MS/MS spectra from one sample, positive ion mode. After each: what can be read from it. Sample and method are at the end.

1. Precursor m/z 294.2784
**Tall (> 50 %)** 294.2783 [precursor], 86.0598 [C4H8NO+]
**Medium (10–50 %)** 258.0837, 109.1009 [C8H13+], 95.0853 [C7H11+], 83.0853 [C6H11+], 81.0697 [C6H9+], 69.0698 [C5H9+]
**Short (≤ 10 %)** 276.2679 [C19H34N+], 264.2680 [C18H34N+], 147.1165 [C11H15+], 133.1008 [C10H13+], 107.0853 [C8H11+], 105.0696 [C8H9+], 97.1010 [C7H13+], 93.0697 [C7H9+], 79.0541 [C6H7+], 68.0494 [C4H6N+], 67.0542 [C5H7+], 57.0700 [C4H9+], 56.0497 [C3H6N+], 55.0544 [C4H7+]
Interpretation: The ion is C19H36NO+. tR 6.1 min.

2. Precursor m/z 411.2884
**Tall (> 50 %)** 269.1895 [C19H25O+], 85.0646 [C5H9O+]
**Medium (10–50 %)** 411.2882 [precursor], 393.2776 [C27H37O2+], 297.2206 [C21H29O+], 270.1930, 251.1789 [C19H23+], 113.0594 [C6H9O2+], 67.0542 [C5H7+]
**Short (≤ 10 %)** 394.2794, 353.2467 [C24H33O2+], 299.2361 [C21H31O+], 281.2254 [C21H29+], 214.1070, 211.1478 [C16H19+], 199.1478 [C15H19+], 173.1320 [C13H17+], 159.1165 [C12H15+], 145.1008 [C11H13+], 95.0854 [C7H11+], 95.0490 [C6H7O+], 57.0701 [C4H9+]
Interpretation: The ion is C27H39O3+. tR 6.1 min.

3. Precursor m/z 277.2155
**Tall (> 50 %)** 277.2161 [precursor]
**Medium (10–50 %)** 259.2054 [C18H27O+], 259.0600, 231.0648, 217.1946 [C16H25+], 203.0700, 149.1322 [C11H17+], 147.1165 [C11H15+], 140.0339, 135.1165 [C10H15+], 133.1009 [C10H13+], 123.1166 [C9H15+], 121.1009, 119.0853 [C9H11+], 109.1010 [C8H13+], 107.0853 [C8H11+], 105.0696 [C8H9+], 95.0853 [C7H11+], 93.0697 [C7H9+], 81.0697 [C6H9+], 79.0541 [C6H7+], 67.0542 [C5H7+]
Interpretation: The ion is C18H29O2+. Likely class: Fatty Acyls. tR 6.1 min.

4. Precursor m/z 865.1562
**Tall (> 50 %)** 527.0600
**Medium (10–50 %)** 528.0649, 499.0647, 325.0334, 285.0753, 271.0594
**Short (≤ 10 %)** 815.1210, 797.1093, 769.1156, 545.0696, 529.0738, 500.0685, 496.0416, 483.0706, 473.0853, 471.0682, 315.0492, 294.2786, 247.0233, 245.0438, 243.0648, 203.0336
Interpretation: Unassigned. tR 6.1 min.

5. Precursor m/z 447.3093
**Tall (> 50 %)** 447.3100 [precursor], 429.2984 [C27H41O4+], 269.1894 [C19H25O+], 113.0594 [C6H9O2+], 85.0646 [C5H9O+]
**Medium (10–50 %)** 430.3018, 411.2881 [C27H39O3+], 393.2776 [C27H37O2+], 392.0653, 371.2569 [C24H35O3+], 299.2361 [C21H31O+], 287.2000 [C19H27O2+], 281.2253 [C21H29+], 270.1929, 267.1739, 251.1788, 95.0489 [C6H7O+], 67.0542 [C5H7+]
**Short (≤ 10 %)** 353.2466 [C24H33O2+], 283.2046 [C20H27O+], 159.1164 [C12H15+], 145.1008 [C11H13+]
Interpretation: The ion is C27H43O5+. Likely class: Steroids and steroid derivatives. tR 6.1 min.

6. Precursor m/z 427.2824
**Tall (> 50 %)** 427.2827 [precursor]
**Medium (10–50 %)** 409.2721 [C27H37O3+], 267.1737 [C19H23O+]
**Short (≤ 10 %)** 410.2759, 391.2615 [C27H35O2+], 351.2307 [C24H31O2+], 297.2201 [C21H29O+], 295.2047 [C21H27O+], 273.1843 [C18H25O2+], 269.1893 [C19H25O+], 268.1778, 228.1503 [C16H20O+•], 175.1113 [C12H15O+], 173.0956 [C12H13O+], 161.0957 [C11H13O+], 131.0852 [C10H11+], 113.0594 [C6H9O2+], 107.0853 [C8H11+], 97.0646 [C6H9O+], 95.0489 [C6H7O+], 85.0646 [C5H9O+], 81.0697 [C6H9+]
Interpretation: The ion is C27H39O4+. tR 6.1 min.

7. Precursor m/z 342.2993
**Tall (> 50 %)** 88.0755 [C4H10NO+], 60.0445 [C2H6NO+]
**Medium (10–50 %)** 342.2994 [precursor], 298.2733 [C18H36NO2+], 280.2629 [C18H34NO+], 109.1010 [C8H13+], 95.0853 [C7H11+], 81.0697 [C6H9+]
**Short (≤ 10 %)** 299.2764, 189.1637, 187.1479 [C14H19+], 147.1165 [C11H15+], 145.1008 [C11H13+], 133.1011 [C10H13+], 123.0438 [C7H7O2+], 119.0852 [C9H11+], 107.0853 [C8H11+], 95.0490 [C6H7O+], 93.0698 [C7H9+], 83.0854 [C6H11+], 69.0698 [C5H9+], 67.0542 [C5H7+]
Interpretation: Best ion formula, uncertain: C20H40NO3+. tR 6.2 min.

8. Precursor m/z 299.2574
**Tall (> 50 %)** 155.1427 [C10H19O+], 141.1271 [C9H17O+], 109.1010 [C8H13+], 97.1010 [C7H13+], 95.0853 [C7H11+], 83.0853 [C6H11+], 81.0697 [C6H9+], 71.0854 [C5H11+], 69.0698 [C5H9+], 57.0701 [C4H9+]
**Medium (10–50 %)** 299.2578 [precursor], 282.2784, 263.2364 [C18H31O+], 253.2521 [C17H33O+], 245.2258 [C18H29+], 133.1009 [C10H13+], 123.1165 [C9H15+], 111.1166 [C8H15+], 107.0853 [C8H11+], 85.1010 [C6H13+], 67.0542 [C5H7+], 55.0544 [C4H7+]
Interpretation: Likely formula C18H34O3 ([M+H]+, ion C18H35O3+). Likely class: Fatty Acyls. tR 6.2 min.
Candidates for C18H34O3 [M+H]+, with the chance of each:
9-Oxooctadecanoic acid, CCCCCCCCCC(=O)CCCCCCCC(=O)O 46%
10-Oxooctadecanoic acid, CCCCCCCCC(=O)CCCCCCCCC(=O)O 5%
FA 18:1+1O, CCCCCCCCC1OC1CCCCCCCC(=O)O 4%
something else 45%

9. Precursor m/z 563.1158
**Tall (> 50 %)** 275.0547 [C14H11O6+], 273.0749 [C15H13O5+], 257.0439 [C14H9O5+], 243.0646 [C14H11O4+], 217.0490 [C12H9O4+], 191.0699 [C11H11O3+]
**Medium (10–50 %)** 545.1042, 527.0932, 499.1008 [C28H19O9+], 489.1167 [C27H21O9+], 473.1216 [C27H21O8+], 471.1052 [C27H19O8+], 283.0587 [C16H11O5+], 271.0595 [C15H11O5+], 255.0646 [C15H11O4+], 247.0594 [C13H11O5+], 246.0518 [C13H10O5+•], 229.0488 [C13H9O4+], 219.0646 [C12H11O4+], 202.0619 [C12H10O3+•], 189.0541 [C11H9O3+], 173.0594 [C11H9O2+]
Interpretation: Likely formula C29H22O12 ([M+H]+, ion C29H23O12+). tR 6.2 min.

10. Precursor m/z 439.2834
**Tall (> 50 %)** 219.1011 [C13H15O3+], 215.1789 [C16H23+], 149.1322 [C11H17+]
**Medium (10–50 %)** 439.2811 [precursor], 421.2736 [C28H37O3+], 275.1999 [C18H27O2+], 247.1315 [C15H19O3+], 239.1422 [C17H19O+], 221.1895 [C15H25O+], 163.1113 [C11H15O+], 145.1010 [C11H13+], 123.1166 [C9H15+], 121.1009, 119.0854 [C9H11+], 109.1010 [C8H13+], 107.0853 [C8H11+], 107.0490 [C7H7O+], 95.0853 [C7H11+], 93.0697 [C7H9+], 81.0697 [C6H9+], 69.0698 [C5H9+], 59.0493 [C3H7O+]
Interpretation: The ion is C28H39O4+. tR 6.2 min.

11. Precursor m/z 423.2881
**Tall (> 50 %)** 423.2883 [precursor]
**Medium (10–50 %)** 383.2186, 267.1734 [C19H23O+], 231.1374 [C15H19O2+], 193.1582 [C13H21O+], 189.0905 [C12H13O2+], 175.1477 [C13H19+], 173.0956 [C12H13O+], 163.1478 [C12H19+], 139.1115 [C9H15O+], 123.1165 [C9H15+], 121.1009, 119.0853 [C9H11+], 111.0802 [C7H11O+], 109.1010 [C8H13+], 107.0852 [C8H11+], 99.0802 [C6H11O+], 95.0853 [C7H11+], 83.0853 [C6H11+], 81.0697 [C6H9+], 69.0698 [C5H9+], 59.0493 [C3H7O+]
Interpretation: Best ion formula, uncertain: C28H39O3+. tR 6.2 min.

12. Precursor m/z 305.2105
**Tall (> 50 %)** 113.0594 [C6H9O2+]
**Medium (10–50 %)** 305.2117 [precursor], 163.1113 [C11H15O+], 137.0595 [C8H9O2+], 114.0628, 109.0646 [C7H9O+]
**Short (≤ 10 %)** 287.1634, 273.1842, 165.0540, 147.1165, 145.1009 [C11H13+], 135.1165 [C10H15+], 121.1009, 119.0853, 107.0853 [C8H11+], 105.0698, 95.0853, 93.0697 [C7H9+], 81.0697 [C6H9+], 79.0541 [C6H7+], 69.0698, 69.0334 [C4H5O+]
Interpretation: The ion is C19H29O3+. tR 6.2 min.

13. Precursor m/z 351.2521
**Tall (> 50 %)** 351.2520 [precursor], 277.2155 [C18H29O2+], 179.1426 [C12H19O+], 99.0802 [C6H11O+], 95.0853 [C7H11+], 93.0697 [C7H9+], 81.0697 [C6H9+], 71.0854 [C5H11+]
**Medium (10–50 %)** 334.3093, 167.1062 [C10H15O2+], 161.1321 [C12H17+], 151.1115 [C10H15O+], 135.1165 [C10H15+], 121.1009, 119.0852 [C9H11+], 109.1009 [C8H13+], 107.0853 [C8H11+], 105.0696 [C8H9+], 91.0540 [C7H7+], 79.0541 [C6H7+], 69.0698 [C5H9+], 67.0542 [C5H7+]
Interpretation: The ion is C21H35O4+. tR 6.2 min.

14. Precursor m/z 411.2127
**Tall (> 50 %)** 351.1920 [C21H28NaO3+], 163.0361 [C7H8NaO3+]
**Medium (10–50 %)** 411.2131 [precursor], 352.1953, 271.1661 [C16H24NaO2+], 269.1893 [C19H25O+]
**Short (≤ 10 %)** 394.2736, 229.1579, 214.1068, 211.1454, 182.1171, 164.0395, 147.1164, 145.1010, 133.1007, 113.0595 [C6H9O2+], 109.1009, 105.0696, 95.0853, 85.0646 [C5H9O+], 81.0697, 69.0697
Interpretation: Likely formula C23H32O5 ([M+Na]+, ion C23H32NaO5+). tR 6.2 min.

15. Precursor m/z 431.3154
**Tall (> 50 %)** 271.2050 [C19H27O+], 253.1945 [C19H25+]
**Medium (10–50 %)** 431.3139 [precursor], 413.3039, 272.2084, 157.1008 [C12H13+], 121.1009
**Short (≤ 10 %)** 414.3071, 355.2620, 254.1979, 214.1068, 197.1321 [C15H17+], 175.1114 [C12H15O+], 171.1164 [C13H15+], 159.1164 [C12H15+], 147.1164 [C11H15+], 145.1008 [C11H13+], 133.1008 [C10H13+], 113.0594, 109.1009 [C8H13+], 107.0853 [C8H11+], 85.0646
Interpretation: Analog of diosgenin (CC1CCC2(OC1)OC1CC3C4CC=C5CC(O)CCC5(C)C4CCC3(C)C1C2C); mass difference +15.9949, +O. Ion C27H43O4+, neutral C27H42O4. Likely change: an extra oxygen (hydroxylated or oxidized form). The link is tentative. tR 6.3 min.

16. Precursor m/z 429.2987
**Tall (> 50 %)** 429.2987 [precursor], 97.0646 [C6H9O+]
**Medium (10–50 %)** 412.2855, 411.2879 [C27H39O3+], 353.2465 [C24H33O2+], 269.1895 [C19H25O+], 214.1069, 173.1321 [C13H17+], 109.0646 [C7H9O+]
**Short (≤ 10 %)** 394.2769, 393.2781 [C27H37O2+], 381.2769 [C26H37O2+], 354.2505, 315.2309 [C21H31O2+], 270.1928, 251.1787 [C19H23+], 161.1321 [C12H17+], 159.1165 [C12H15+], 145.1009 [C11H13+], 123.0803 [C8H11O+], 113.0595 [C6H9O2+], 85.0647 [C5H9O+]
Interpretation: The ion is C27H41O4+. tR 6.3 min.

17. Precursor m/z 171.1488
**Tall (> 50 %)** 171.1488 [precursor], 89.0707 [C3H9N2O+]
**Medium (10–50 %)** 130.0497, 100.1119 [C6H14N+], 83.0853 [C6H11+], 72.0443 [C3H6NO+]
**Short (≤ 10 %)** 153.0905, 148.9766, 143.0857, 142.1461, 125.0594, 111.0802 [C7H11O+], 111.0440, 109.1009 [C8H13+], 107.0853 [C8H11+], 97.0645 [C6H9O+], 84.0442 [C4H6NO+], 81.0697 [C6H9+], 69.0699 [C5H9+], 67.0542 [C5H7+], 57.0700 [C4H9+], 55.0544 [C4H7+]
Interpretation: Likely formula C9H18N2O ([M+H]+, ion C9H19N2O+). tR 6.4 min.
Candidates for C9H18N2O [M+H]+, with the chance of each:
3-Cyclohexyl-1,1-dimethylurea, CN(C)C(=O)NC1CCCCC1 15%
something else 85%

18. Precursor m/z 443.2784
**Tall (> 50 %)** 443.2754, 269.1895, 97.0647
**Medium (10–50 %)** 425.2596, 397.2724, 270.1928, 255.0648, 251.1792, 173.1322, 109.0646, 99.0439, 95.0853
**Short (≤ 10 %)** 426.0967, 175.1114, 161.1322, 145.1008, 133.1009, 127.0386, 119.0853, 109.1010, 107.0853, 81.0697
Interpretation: Not annotated. tR 6.4 min.

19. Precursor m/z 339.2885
**Tall (> 50 %)** 339.2885 [precursor]
**Medium (10–50 %)** 265.2520 [C18H33O+], 135.1166 [C10H15+], 121.1009, 109.1010 [C8H13+], 107.0853 [C8H11+], 97.1010 [C7H13+], 95.0853 [C7H11+], 93.0697 [C7H9+], 83.0853 [C6H11+], 81.0697 [C6H9+], 71.0855 [C5H11+], 69.0698 [C5H9+], 67.0542 [C5H7+], 57.0701 [C4H9+], 57.0337 [C3H5O+], 55.0544 [C4H7+]
**Short (≤ 10 %)** 247.2414 [C18H31+], 149.1322 [C11H17+], 123.1166 [C9H15+], 111.1166 [C8H15+], 85.1010 [C6H13+]
Interpretation: The ion is C21H39O3+. tR 6.4 min.

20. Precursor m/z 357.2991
**Tall (> 50 %)** 339.2884 [C21H39O3+], 265.2521 [C18H33O+], 247.2415 [C18H31+], 135.1165 [C10H15+], 121.1009, 109.1010 [C8H13+], 97.1010 [C7H13+], 95.0853 [C7H11+], 83.0853 [C6H11+], 81.0697 [C6H9+], 69.0698 [C5H9+]
**Medium (10–50 %)** 163.1476 [C12H19+], 149.1322 [C11H17+], 123.1165 [C9H15+], 111.1166 [C8H15+], 107.0853 [C8H11+], 97.0646 [C6H9O+], 93.0697 [C7H9+], 71.0854 [C5H11+], 67.0542 [C5H7+], 57.0701 [C4H9+], 55.0544 [C4H7+]
Interpretation: [M+H]+ of MG 18:1, C21H40O4; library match, given at the level the spectrum supports. tR 6.4 min.

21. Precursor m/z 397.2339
**Tall (> 50 %)** 397.2338 [precursor], 243.1714 [C15H24NaO+]
**Medium (10–50 %)** 177.0518 [C8H10NaO3+]
**Short (≤ 10 %)** 365.2077, 244.1748, 229.1946, 188.0550, 173.1320, 170.0444, 152.0339, 102.0548
Interpretation: Likely formula C23H34O4 ([M+Na]+, ion C23H34NaO4+). tR 6.4 min.

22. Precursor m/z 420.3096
**Tall (> 50 %)** 343.2257 [C22H31O3+], 109.1010 [C8H13+]
**Medium (10–50 %)** 344.2290, 311.2009, 261.1479 [C16H21O3+], 235.1317 [C14H19O3+], 210.0369, 147.1165 [C11H15+], 110.0711, 107.0853 [C8H11+]
**Short (≤ 10 %)** 325.2155 [C22H29O2+], 293.1894, 189.1636 [C14H21+], 187.1477 [C14H19+], 156.0766, 155.0699 [C8H11O3+], 145.1010 [C11H13+], 133.1009 [C10H13+], 123.0437 [C7H7O2+], 95.0853 [C7H11+], 95.0489 [C6H7O+], 81.0697 [C6H9+]
Interpretation: Likely formula C25H38O4 ([M+NH4]+, ion C25H42NO4+). tR 6.4 min.

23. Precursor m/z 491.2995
**Tall (> 50 %)** 69.0698 [C5H9+]
**Medium (10–50 %)** 491.3051 [precursor], 473.2884 [C28H41O6+], 459.2337, 269.1010 [C13H17O6+], 161.1321 [C12H17+], 149.1320 [C11H17+], 147.1165 [C11H15+], 147.0802 [C10H11O+], 135.1166 [C10H15+], 133.1009 [C10H13+], 123.1165 [C9H15+], 121.1010, 119.0854 [C9H11+], 109.1009 [C8H13+], 107.0853 [C8H11+], 105.0697 [C8H9+], 95.0853 [C7H11+], 93.0698 [C7H9+], 83.0854 [C6H11+], 81.0698 [C6H9+], 57.0701 [C4H9+]
Interpretation: The ion is C28H43O7+. tR 6.5 min.

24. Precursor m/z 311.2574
**Tall (> 50 %)** 261.2208 [C18H29O+], 149.0958 [C10H13O+], 121.1009, 107.0853 [C8H11+], 95.0853 [C7H11+], 93.0697 [C7H9+], 81.0697 [C6H9+], 67.0542 [C5H7+]
**Medium (10–50 %)** 293.2102, 279.2313 [C18H31O2+], 243.2102 [C18H27+], 219.2102 [C16H27+], 163.1113 [C11H15O+], 145.1009 [C11H13+], 135.1165 [C10H15+], 135.0802 [C9H11O+], 131.0852 [C10H11+], 123.1165 [C9H15+], 109.1010 [C8H13+], 83.0854 [C6H11+], 79.0541 [C6H7+], 69.0698 [C5H9+]
Interpretation: The ion is C19H35O3+. tR 6.5 min.

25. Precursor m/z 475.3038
**Tall (> 50 %)** 475.3039 [precursor], 191.1063 [C12H15O2+], 147.1165 [C11H15+], 107.0854 [C8H11+], 69.0698 [C5H9+]
**Medium (10–50 %)** 457.2923 [C28H41O5+], 229.1947 [C17H25+], 217.1949 [C16H25+], 179.1060 [C11H15O2+], 173.0958 [C12H13O+], 161.1319 [C12H17+], 159.1163 [C12H15+], 135.1165 [C10H15+], 133.1010 [C10H13+], 123.1165 [C9H15+], 121.1010, 119.0853 [C9H11+], 109.1011 [C8H13+], 95.0854 [C7H11+], 93.0698 [C7H9+], 83.0853 [C6H11+], 81.0697 [C6H9+]
Interpretation: The ion is C28H43O6+. tR 6.5 min.

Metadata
Organism or sample type: Alternaria
Acquired on: Q Exactive
Preparation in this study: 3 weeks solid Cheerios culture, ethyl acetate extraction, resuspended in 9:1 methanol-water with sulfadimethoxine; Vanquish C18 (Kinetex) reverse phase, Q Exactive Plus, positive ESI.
Extract: ethyl acetate
Time: 3 weeks
Method: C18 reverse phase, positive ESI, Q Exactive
Material: fungal culture extract
Project: Chemical and Genetic Fungal Diversity
